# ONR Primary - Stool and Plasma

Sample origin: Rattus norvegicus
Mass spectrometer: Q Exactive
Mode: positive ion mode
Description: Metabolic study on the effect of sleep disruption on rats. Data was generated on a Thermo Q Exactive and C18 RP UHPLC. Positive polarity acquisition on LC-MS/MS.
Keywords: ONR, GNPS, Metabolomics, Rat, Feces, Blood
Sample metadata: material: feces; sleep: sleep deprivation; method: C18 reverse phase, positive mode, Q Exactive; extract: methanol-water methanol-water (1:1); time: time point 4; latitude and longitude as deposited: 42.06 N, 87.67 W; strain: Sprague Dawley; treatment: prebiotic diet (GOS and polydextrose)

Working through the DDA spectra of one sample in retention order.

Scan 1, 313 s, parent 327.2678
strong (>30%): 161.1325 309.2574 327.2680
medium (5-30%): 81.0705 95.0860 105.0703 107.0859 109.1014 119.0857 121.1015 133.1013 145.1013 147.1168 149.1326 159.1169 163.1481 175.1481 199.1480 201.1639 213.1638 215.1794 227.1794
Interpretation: Composition C23H35O+; not identified further. Class: Steroids and steroid derivatives. Confidence 1.00.
Structure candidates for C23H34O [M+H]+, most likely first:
0.07 C=C1C=CCC23CCC4C(CCC5CC(O)CCC54C)C2CCC13
0.06 C#CC(C)C1CCC2C3CC=C4CC(O)CCC4(C)C3CCC12C
0.03 CC1CC(O)CC2CCC3=C4CCC5CCCCC5C4=CCC3C12
0.84 none of these
Fragment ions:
327.2680 = C23H35O+ (precursor)
309.2574 = C23H33+
227.1794 = C17H23+
215.1794 = C16H23+
213.1638 = C16H21+
201.1639 = C15H21+
199.1480 = C15H19+
175.1481 = C13H19+
163.1481 = C12H19+
161.1325 = C12H17+
159.1169 = C12H15+
149.1326 = C11H17+
147.1168 = C11H15+
145.1013 = C11H13+
133.1013 = C10H13+
121.1015 = C9H13+
119.0857 = C9H11+
109.1014 = C8H13+
107.0859 = C8H11+
105.0703 = C8H9+
95.0860 = C7H11+
81.0705 = C6H9+

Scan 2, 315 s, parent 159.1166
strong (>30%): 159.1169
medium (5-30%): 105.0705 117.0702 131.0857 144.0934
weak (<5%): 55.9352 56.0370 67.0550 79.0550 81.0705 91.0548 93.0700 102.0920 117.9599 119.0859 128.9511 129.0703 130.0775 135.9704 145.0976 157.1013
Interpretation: Composition C12H15+; not identified further. Confidence 1.00.
Fragment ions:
159.1169 = C12H15+ (precursor)
144.0934 = C11H12+•
131.0857 = C10H11+
129.0703 = C10H9+
119.0859 = C9H11+
117.0702 = C9H9+
105.0705 = C8H9+
93.0700 = C7H9+
91.0548 = C7H7+
81.0705 = C6H9+
79.0550 = C6H7+
67.0550 = C5H7+

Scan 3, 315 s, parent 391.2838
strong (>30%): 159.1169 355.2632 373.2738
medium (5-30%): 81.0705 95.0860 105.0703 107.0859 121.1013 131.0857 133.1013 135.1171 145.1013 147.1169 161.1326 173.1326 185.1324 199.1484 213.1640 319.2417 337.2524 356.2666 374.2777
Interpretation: C24H39O4+; most likely C24H38O4 as [M+H]+. No structure assigned. Class: Steroids and steroid derivatives. Confidence 0.81.
Structure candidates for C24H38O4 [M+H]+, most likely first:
0.09 CC(CCC(=O)O)C1CCC2C3CC(=O)C4CC(O)CCC4(C)C3CCC12C
0.05 3beta,7beta-Dihydroxychol-5-en-24-oic Acid, CC(CCC(=O)O)C1CCC2C3C(O)C=C4CC(O)CCC4(C)C3CCC12C
0.86 none of these
Fragment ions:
373.2738 = C24H37O3+
355.2632 = C24H35O2+
337.2524 = C24H33O+
319.2417 = C24H31+
213.1640 = C16H21+
199.1484 = C15H19+
185.1324 = C14H17+
173.1326 = C13H17+
161.1326 = C12H17+
159.1169 = C12H15+
147.1169 = C11H15+
145.1013 = C11H13+
135.1171 = C10H15+
133.1013 = C10H13+
131.0857 = C10H11+
121.1013 = C9H13+
107.0859 = C8H11+
105.0703 = C8H9+
95.0860 = C7H11+
81.0705 = C6H9+

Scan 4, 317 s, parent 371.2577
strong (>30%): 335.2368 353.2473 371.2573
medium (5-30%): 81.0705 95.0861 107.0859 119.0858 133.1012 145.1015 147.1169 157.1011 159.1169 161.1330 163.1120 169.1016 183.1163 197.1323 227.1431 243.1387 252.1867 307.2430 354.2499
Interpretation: Composition C24H35O3+; not identified further. Class: Steroids and steroid derivatives. Confidence 1.00.
Fragment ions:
371.2573 = C24H35O3+ (precursor)
353.2473 = C24H33O2+
335.2368 = C24H31O+
307.2430 = C23H31+
243.1387 = C16H19O2+
227.1431 = C16H19O+
197.1323 = C15H17+
183.1163 = C14H15+
169.1016 = C13H13+
163.1120 = C11H15O+
161.1330 = C12H17+
159.1169 = C12H15+
157.1011 = C12H13+
147.1169 = C11H15+
145.1015 = C11H13+
133.1012 = C10H13+
119.0858 = C9H11+
107.0859 = C8H11+
95.0861 = C7H11+
81.0705 = C6H9+

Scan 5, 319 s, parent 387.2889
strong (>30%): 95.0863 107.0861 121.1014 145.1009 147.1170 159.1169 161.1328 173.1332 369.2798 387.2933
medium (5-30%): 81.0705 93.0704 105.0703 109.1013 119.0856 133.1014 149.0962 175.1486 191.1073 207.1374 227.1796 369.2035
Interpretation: Composition C25H39O3+; not identified further. Class: Steroids and steroid derivatives. Confidence 0.99.
Fragment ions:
387.2933 = C25H39O3+ (precursor)
369.2798 = C25H37O2+
227.1796 = C17H23+
207.1374 = C13H19O2+
191.1073 = C12H15O2+
175.1486 = C13H19+
173.1332 = C13H17+
161.1328 = C12H17+
159.1169 = C12H15+
149.0962 = C10H13O+
147.1170 = C11H15+
145.1009 = C11H13+
133.1014 = C10H13+
121.1014 = C9H13+
119.0856 = C9H11+
109.1013 = C8H13+
107.0861 = C8H11+
105.0703 = C8H9+
95.0863 = C7H11+
93.0704 = C7H9+
81.0705 = C6H9+
